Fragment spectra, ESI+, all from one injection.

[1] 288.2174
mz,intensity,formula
288.2167,100,precursor
242.2113,55,C14H28NO2+ (loss of CH2O2)
128.1435,40,C8H18N+ (loss of C7H12O4)
158.1178,24,C8H16NO2+ (loss of C7H14O2)
243.2145,12,
90.9772,12,
196.2092,11,C13H26N+ (loss of C2H4O4)
114.0917,10,C6H12NO+ (loss of C9H18O3)
112.1134,10,C7H14N+ (loss of C8H16O4)
198.2247,9,C13H28N+ (loss of C2H2O4)
81.0711,7,C6H9+
99.0818,7,C6H11O+ (loss of C9H19NO3)
129.1480,6,
220.9376,6,
155.0719,3,C8H11O3+ (loss of C7H19NO)
237.9108,3,
84.9608,3,
140.0696,2,C7H10NO2+ (loss of C8H20O2)
Call: Ion formula C15H30NO4+; adduct and structure open. Likely class: Carboxylic acids and derivatives. (p = 1.00). tR 194 s.

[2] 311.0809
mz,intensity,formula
311.0805,100,precursor
156.0767,78,C6H10N3O2+ (loss of C6H5NO2S)
156.0113,54,C6H6NO2S+ (loss of C6H9N3O2)
108.0447,30,C6H6NO+
92.0499,16,C6H6N+
245.1030,15,C12H13N4O2+ (loss of H2O2S)
218.0227,10,
157.0806,6,
236.0331,5,
155.0688,4,
157.0148,4,
154.0609,3,C6H8N3O2+ (loss of C6H7NO2S)
246.1060,3,
230.0794,3,
173.0582,3,C6H9N2O4+ (loss of C6H6N2S)
110.0603,2,C6H8NO+
109.0480,2,
127.0502,2,C5H7N2O2+ (loss of C7H8N2O2S)
Call: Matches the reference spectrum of Sulfadimethoxine. Formula C12H14N4O4S, ion [M+H]+, structure COc1cc(NS(=O)(=O)c2ccc(N)cc2)nc(OC)n1. The spectrum does not separate it from Sulfadoxine (COc1ncnc(NS(=O)(=O)c2ccc(N)cc2)c1OC). Class: Benzenoids > Benzene and substituted derivatives. tR 200 s.

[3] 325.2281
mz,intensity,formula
86.0970,100,C5H12N+
91.0547,65,C7H7+ benzyl/tropylium
325.2273,46,precursor
233.1647,42,C14H21N2O+ (loss of C7H8)
84.0813,15,C5H10N+
151.0865,14,
87.1004,8,
234.1678,7,
92.0589,6,
233.1441,2,
Call: Level 2: Denatonium | C21H29N2O | [M]+ | CC[N+](CC)(CC(=O)Nc1c(C)cccc1C)Cc1ccccc1. Belongs to Carboxylic acids and derivatives. tR 219 s.

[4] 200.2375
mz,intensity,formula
200.2371,100,precursor
116.1435,11,C7H18N+ (loss of C6H12)
85.1017,1,C6H13+ (loss of C7H17N)
117.1469,1,
128.9508,1,
146.9610,1,
Call: Ion formula C13H30N+; adduct and structure open. Likely class: Organonitrogen compounds. (p = 1.00). tR 222 s.

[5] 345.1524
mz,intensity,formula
345.1516,100,precursor
155.0704,11,
173.0829,6,C8H13O4+ (loss of C6H13NaO4)
232.9314,3,
250.9409,3,
140.0696,2,
151.0881,2,
123.0930,2,
324.2435,1,
138.1211,1,
Call: Ion formula C14H26NaO8+; adduct and structure open. Likely class: Fatty Acyls. Another ion of the same compound would help confirm this. (p = 0.96). tR 227 s.

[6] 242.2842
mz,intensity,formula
242.2839,100,precursor
142.1589,11,C9H20N+ (loss of C7H16)
186.2214,6,C12H28N+ (loss of C4H8)
198.2214,5,C13H28N+ (loss of C3H8)
200.2372,5,C13H30N+ (loss of C3H6)
226.1801,2,
184.2061,2,C12H26N+ (loss of C4H10)
201.2436,2,
143.1622,1,
100.1126,1,C6H14N+ (loss of C10H22)
128.1448,1,C8H18N+ (loss of C8H18)
187.2276,1,
130.1601,1,C8H20N+ (loss of C8H16)
Call: Ion formula C16H36N+; adduct and structure open. Likely class: Organonitrogen compounds. (p = 0.90). tR 248 s.

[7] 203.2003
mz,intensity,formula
97.1016,100,C7H13+ (loss of C5H14O2)
83.0861,62,C6H11+ (loss of C6H16O2)
111.1171,38,C8H15+ (loss of C4H12O2)
117.1470,38,
113.9641,19,
118.1517,17,
114.0927,15,
84.9611,14,
131.9758,14,
85.1025,13,C6H13+ (loss of C6H14O2)
98.1059,11,
116.1448,11,
Call: Ion C12H27O2+, likely [M+H]+ of C12H26O2; structure open. Likely class: Fatty Acyls. (p = 0.98). tR 273 s.
Candidates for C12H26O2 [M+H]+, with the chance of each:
  1,12-Dodecanediol, OCCCCCCCCCCCCO (9%)
  10-methylundecane-1,2-diol, CC(C)CCCCCCCC(O)CO (3%)
  not listed (88%)

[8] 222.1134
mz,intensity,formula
149.0233,100,C8H5O3+ (loss of C4H11N)
155.9746,25,
177.0544,20,C10H9O3+ (loss of C2H7N)
200.9723,19,
222.1120,19,precursor
177.9562,15,
156.9826,10,
119.0494,7,C8H7O+ (loss of C4H9NO2)
178.1246,6,C11H16NO+ (loss of CO2)
150.0288,5,
163.0413,5,C9H7O3+ (loss of C3H9N)
174.9952,5,
199.9993,4,
93.0713,4,C7H9+ (loss of C5H7NO3)
135.0456,4,
176.9828,4,
137.9658,4,
165.0558,3,
Call: Ion formula C12H16NO3+; adduct and structure open. (p = 1.00). tR 282 s.

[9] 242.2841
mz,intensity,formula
242.2839,100,precursor
186.2215,11,C12H28N+ (loss of C4H8)
158.1902,3,C10H24N+ (loss of C6H12)
102.1281,2,C6H16N+ (loss of C10H20)
187.2248,2,
198.2216,2,C13H28N+ (loss of C3H8)
Call: Ion formula C16H36N+; adduct and structure open. Likely class: Organonitrogen compounds. (p = 1.00). tR 288 s.

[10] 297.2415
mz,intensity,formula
279.2315,100,C18H31O2+ (loss of H2O)
95.0860,82,C7H11+
81.0705,79,C6H9+
123.0919,57,
109.1014,56,C8H13+ (loss of C10H20O3)
135.1169,50,C10H15+ (loss of C8H18O3)
133.0649,42,C9H9O+ (loss of C9H24O2)
121.1015,41,C9H13+ (loss of C9H20O3)
113.0963,38,C7H13O+ (loss of C11H20O2)
85.1025,37,C6H13+
280.2402,31,
127.1135,29,C8H15O+ (loss of C10H18O2)
93.0713,28,C7H9+
103.0770,26,C5H11O2+ (loss of C13H22O)
139.1134,26,C9H15O+ (loss of C9H18O2)
123.1184,24,C9H15+ (loss of C9H18O3)
107.0870,24,C8H11+ (loss of C10H22O3)
261.2254,24,C18H29O+ (loss of 2 H2O)
Call: Ion formula C18H33O3+; adduct and structure open. (p = 1.00). tR 289 s.

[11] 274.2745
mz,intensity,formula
274.2737,100,precursor
88.0771,7,
106.0867,7,
256.2635,6,C16H34NO+ (loss of H2O)
250.9428,4,
232.9308,3,
210.2254,3,
84.9608,2,
255.2537,1,
81.0709,1,C6H9+ (loss of C10H27NO2)
102.0925,1,
257.2701,1,
228.2347,1,C14H30NO+ (loss of C2H6O)
89.0804,1,
176.9409,1,
135.1522,1,
171.1765,1,C11H23O+ (loss of C5H13NO)
87.0449,1,C4H7O2+ (loss of C12H29N)
Call: Ion formula C16H36NO2+; adduct and structure open. (p = 0.98). tR 291 s.

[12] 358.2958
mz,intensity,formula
358.2947,100,precursor
312.2894,24,C19H38NO2+ (loss of CH2O2)
198.2214,18,C13H28N+ (loss of C7H12O4)
128.1434,13,C8H18N+
313.2969,7,
103.0768,7,C5H11O2+
268.3037,6,C18H38N+ (loss of C2H2O4)
89.0611,6,
266.2882,3,C18H36N+ (loss of C2H4O4)
182.1922,3,C12H24N+ (loss of C8H16O4)
99.0815,3,C6H11O+
81.0711,2,C6H9+
118.0872,2,C5H12NO2+
149.0618,2,C9H9O2+
341.2236,2,
110.9128,2,
133.0868,2,
199.2272,1,
Call: Ion formula C20H40NO4+; adduct and structure open. Likely class: Carboxylic acids and derivatives. (p = 0.94). tR 292 s.

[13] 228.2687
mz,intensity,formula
228.2685,100,precursor
116.1436,22,C7H18N+ (loss of C8H16)
117.1470,2,
144.1750,1,
Call: Ion formula C15H34N+; adduct and structure open. Likely class: Organonitrogen compounds. (p = 1.00). tR 295 s.

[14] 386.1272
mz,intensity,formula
386.1280,100,precursor
229.1081,58,
230.1156,31,
231.1238,29,
89.0610,8,
250.9412,5,
232.1299,5,
320.1546,5,C18H18N5O+ (loss of H2O2S)
106.0665,4,C7H8N+
103.0766,4,C5H11O2+
232.9306,4,
156.0121,3,C6H6NO2S+
108.0458,3,C6H6NO+
293.0743,3,
311.0852,3,C17H15N2O2S+ (loss of CH5N3O)
206.9320,3,
151.0880,3,C8H11N2O+
292.7464,3,
Call: Ion C18H20N5O3S+, likely [M+H]+ of C18H19N5O3S; structure open. Likely class: Benzene and substituted derivatives. (p = 0.98). tR 298 s.
Candidates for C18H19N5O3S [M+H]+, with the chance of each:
  Nc1ccc(S(=O)(=O)Nc2nc3ccccc3nc2N2CCOCC2)cc1 (11%)
  not listed (89%)

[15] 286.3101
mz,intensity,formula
286.3101,100,precursor
268.2995,14,C18H38N+ (loss of H2O)
128.1452,10,C8H18N+ (loss of C10H22O)
186.2243,6,C12H28N+ (loss of C6H12O)
242.2152,6,
198.2237,5,C13H28N+ (loss of C5H12O)
269.3062,3,
184.2080,3,C12H26N+ (loss of C6H14O)
88.0767,3,C4H10NO+ (loss of C14H30)
128.1367,2,
83.0865,2,C6H11+
270.2817,2,C17H36NO+ (loss of CH4)
240.9129,2,
84.9608,2,
100.1132,2,C6H14N+ (loss of C12H26O)
106.0879,2,
139.0881,1,
263.9073,1,
Call: Level 4: C18H39NO | [M+H]+. tR 304 s.

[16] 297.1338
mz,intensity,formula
133.0648,100,C9H9O+ (loss of C6H12O5)
134.0683,11,
123.0932,5,
103.0757,4,C5H11O2+ (loss of C10H10O4)
297.1330,4,precursor
89.0611,4,
232.9314,3,
250.9421,3,
111.0457,3,
87.0453,2,
186.2236,2,
Call: Ion C15H21O6+, likely [M+H]+ of C15H20O6; structure open. (p = 0.95). tR 305 s.

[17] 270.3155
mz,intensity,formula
270.3153,100,precursor
186.2216,10,C12H28N+ (loss of C6H12)
187.2250,2,
102.1280,1,C6H16N+ (loss of C12H24)
85.1017,1,C6H13+ (loss of C12H27N)
158.1902,1,C10H24N+ (loss of C8H16)
184.2052,1,C12H26N+ (loss of C6H14)
Call: Ion formula C18H40N+; adduct and structure open. Likely class: Organonitrogen compounds. (p = 1.00). tR 313 s.

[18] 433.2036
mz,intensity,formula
155.0701,100,C8H11O3+
119.0857,52,C9H11+
433.2065,32,precursor
173.0807,21,C8H13O4+
135.0804,19,C9H11O+
217.1068,16,C10H17O5+
111.0443,15,C6H7O2+
120.0890,11,
156.0735,10,
389.1804,8,C18H29O9+ (loss of C2H4O)
83.0497,8,C5H7O+
129.0547,7,C6H9O3+
127.0754,5,C7H11O2+
107.0857,4,C8H11+
136.0837,4,
113.0600,2,
174.0842,2,
261.1330,2,
Call: Ion C20H33O10+, likely [M+H]+ of C20H32O10; structure open. Likely class: Carboxylic acids and derivatives. (p = 0.91). tR 320 s.
Candidates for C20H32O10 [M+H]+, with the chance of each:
  1,4,7,14,17,20-hexaoxacyclohexacosane-8,13,21,26-tetrone, O=C1CCCCC(=O)OCCOCCOC(=O)CCCCC(=O)OCCOCCO1 (43%)
  not listed (57%)

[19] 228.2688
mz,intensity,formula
228.2685,100,precursor
116.1436,23,C7H18N+ (loss of C8H16)
83.0861,6,C6H11+ (loss of C9H23N)
84.0893,3,
117.1471,2,
135.0821,1,
107.0858,1,
136.0854,1,
95.0868,1,
Call: Ion formula C15H34N+; adduct and structure open. Likely class: Organonitrogen compounds. (p = 0.98). tR 321 s.

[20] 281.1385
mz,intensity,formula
135.0804,100,C9H11O+ (loss of C6H10O4)
107.0858,53,C8H11+ (loss of C7H10O5)
219.0763,52,
237.0870,19,
89.0602,18,C4H9O2+ (loss of C11H12O3)
107.0706,14,C4H11O3+ (loss of C11H10O2)
119.0873,12,C9H11+ (loss of C6H10O5)
193.0999,11,
111.0455,10,C6H7O2+ (loss of C9H14O3)
83.0505,10,C5H7O+ (loss of C10H14O4)
136.0854,10,
85.0297,10,C4H5O2+ (loss of C11H16O3)
175.0527,8,
91.0404,7,C3H7O3+ (loss of C12H14O2)
129.0563,6,C6H9O3+ (loss of C9H12O2)
220.0816,5,
109.1019,4,
81.0346,3,
Call: Ion formula C15H21O5+; adduct and structure open. (p = 0.99). tR 322 s.
Candidates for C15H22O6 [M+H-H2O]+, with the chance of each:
  Cc1ccc(C2OC(CO)C(O)C(C(O)CO)O2)cc1C (9%)
  Cc1ccc(C2OCC(O)C(C(O)C(O)CO)O2)c(C)c1 (5%)
  not listed (86%)

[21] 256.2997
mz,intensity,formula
256.2996,100,precursor
144.1747,13,C9H22N+ (loss of C8H16)
145.1781,2,
186.2215,1,C12H28N+ (loss of C5H10)
Call: Ion formula C17H38N+; adduct and structure open. Likely class: Organonitrogen compounds. (p = 1.00). tR 323 s.

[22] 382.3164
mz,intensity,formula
89.0602,100,C4H9O2+
133.0859,52,C6H13O3+
365.2893,23,C19H41O6+ (loss of NH3)
239.1484,21,C10H23O6+ (loss of C9H21N)
85.1018,20,C6H13+
359.0685,12,
177.1143,8,C8H17O4+
366.2994,8,
215.2042,8,
151.0979,3,
127.1494,3,
90.0644,3,
87.0454,2,
240.1544,2,
341.0619,2,
Call: Ion C19H44NO6+, likely [M+NH4]+ of C19H40O6; structure open. Likely class: Organooxygen compounds. (p = 0.99). tR 341 s.
Candidates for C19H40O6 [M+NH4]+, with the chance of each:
  3,6,9,12,15-Pentaoxatetracosan-1-ol, CCCCCCCCCOCCOCCOCCOCCOCCO (30%)
  CC(C)CCCCCCOCCOCCOCCOCCOCCO (5%)
  CCCCCC(C)CCOCCOCCOCCOCCOCCO (3%)
  not listed (62%)

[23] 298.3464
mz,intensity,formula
298.3465,100,precursor
186.2215,17,C12H28N+ (loss of C8H16)
187.2249,3,
102.1281,2,C6H16N+ (loss of C14H28)
214.2526,2,C14H32N+ (loss of C6H12)
123.0917,1,
85.1017,1,C6H13+
184.2059,1,
Call: Ion formula C20H44N+; adduct and structure open. Likely class: Organonitrogen compounds. (p = 0.97). tR 352 s.

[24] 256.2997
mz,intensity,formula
256.2996,100,precursor
144.1746,14,C9H22N+ (loss of C8H16)
145.1781,1,
140.0680,1,
250.9382,1,
232.9284,1,
186.2217,1,C12H28N+ (loss of C5H10)
176.9380,1,
Call: Ion formula C17H38N+; adduct and structure open. Likely class: Organonitrogen compounds. (p = 1.00). tR 361 s.

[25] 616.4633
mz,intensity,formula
89.0602,100,C4H9O2+
133.0860,51,C6H13O3+
85.1018,20,C6H13+
177.1148,17,C8H17O4+
117.0915,9,C6H13O2+
87.0447,8,C4H7O2+
229.2201,6,
599.4495,5,
90.0646,5,
273.2464,5,
134.0907,4,
141.1651,4,
185.1916,4,C12H25O+
221.1409,4,C10H21O5+
99.1181,2,C7H15+
Call: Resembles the [M+NH4]+ spectrum of Polidocanol (CCCCCCCCCCCCOCCOCCOCCOCCOCCOCCOCCOCCOCCO, m/z 600.4681); the precursor differs by +O. (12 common, 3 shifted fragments) Formula C30H62O11, [M+NH4]+. The link is tentative. tR 365 s.

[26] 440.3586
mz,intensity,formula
89.0602,100,C4H9O2+
133.0860,55,C6H13O3+
85.1018,22,C6H13+
423.3320,16,C22H47O7+ (loss of NH3)
177.1121,16,C8H17O4+
283.1751,15,C12H27O7+ (loss of C10H23N)
229.2160,6,C14H29O2+
424.3359,6,
90.0645,5,
273.2431,4,
185.1902,4,
134.0895,3,
99.1184,3,
87.0455,3,
117.0929,3,
83.0869,3,
141.1656,3,
284.1826,3,
Call: Ion C22H50NO7+, likely [M+NH4]+ of C22H46O7; structure open. Likely class: Organooxygen compounds. (p = 1.00). tR 365 s.
Candidates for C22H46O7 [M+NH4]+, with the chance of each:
  CCCCCCCCCCOCCOCCOCCOCCOCCOCCO (45%)
  CC(C)CCCCCCCOCCOCCOCCOCCOCCOCCO (6%)
  not listed (49%)

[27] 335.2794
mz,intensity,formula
89.0602,100,
133.0860,37,
85.1018,21,C6H13+
195.1227,20,C8H19O5+ (loss of C10H20)
177.1122,8,
107.0706,7,C4H11O3+
90.0645,6,
151.0967,5,C6H15O4+ (loss of C12H24O)
134.0912,3,
83.0869,3,
196.1283,3,
Call: Ion formula C18H39O5+; adduct and structure open. Likely class: Organooxygen compounds. (p = 1.00). tR 366 s.

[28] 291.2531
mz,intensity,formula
89.0602,100,
151.0964,24,C6H15O4+ (loss of C10H20)
85.1018,23,C6H13+
133.0861,18,
107.0718,6,C4H11O3+ (loss of C12H24O)
90.0644,4,
Call: Ion C16H35O4+, likely [M+H]+ of C16H34O4; structure open. Likely class: Organooxygen compounds. (p = 1.00). tR 367 s.
Candidates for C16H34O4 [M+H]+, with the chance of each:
  2-[2-(2-decoxyethoxy)ethoxy]ethanol, CCCCCCCCCCOCCOCCOCCO (30%)
  2-[2-[2-(8-methylnonoxy)ethoxy]ethoxy]ethanol, CC(C)CCCCCCCOCCOCCOCCO (16%)
  2-[2-[2-(7-methylnonoxy)ethoxy]ethoxy]ethanol, CCC(C)CCCCCCOCCOCCOCCO (6%)
  2-[2-[2-(3-methylnonoxy)ethoxy]ethoxy]ethanol, CCCCCCC(C)CCOCCOCCOCCO (6%)
  not listed (42%)

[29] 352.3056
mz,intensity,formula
89.0602,100,
133.0860,42,
195.1225,37,C8H19O5+ (loss of C10H23N)
335.2789,36,C18H39O5+ (loss of NH3)
85.1017,21,C6H13+
336.2829,10,
177.1122,10,
107.0706,7,C4H11O3+
151.0967,6,C6H15O4+
196.1292,5,
229.2200,5,
90.0645,4,
134.0911,4,
83.0868,3,
86.1057,2,
Call: Ion C18H42NO5+, likely [M+NH4]+ of C18H38O5; structure open. Likely class: Organooxygen compounds. (p = 0.99). tR 367 s.
Candidates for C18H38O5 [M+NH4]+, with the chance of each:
  2-[2-[2-(2-decoxyethoxy)ethoxy]ethoxy]ethanol, CCCCCCCCCCOCCOCCOCCOCCO (37%)
  2-[2-[2-[2-(8-methylnonoxy)ethoxy]ethoxy]ethoxy]ethanol, CC(C)CCCCCCCOCCOCCOCCOCCO (5%)
  not listed (58%)

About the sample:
Species: Homo sapiens
MS platform: Q Exactive
Study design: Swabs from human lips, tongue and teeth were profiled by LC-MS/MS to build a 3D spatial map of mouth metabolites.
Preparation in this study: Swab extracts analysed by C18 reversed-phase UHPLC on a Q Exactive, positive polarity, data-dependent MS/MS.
Method: C18 RP-UHPLC, Q Exactive, positive mode
Material: mouth swab
Data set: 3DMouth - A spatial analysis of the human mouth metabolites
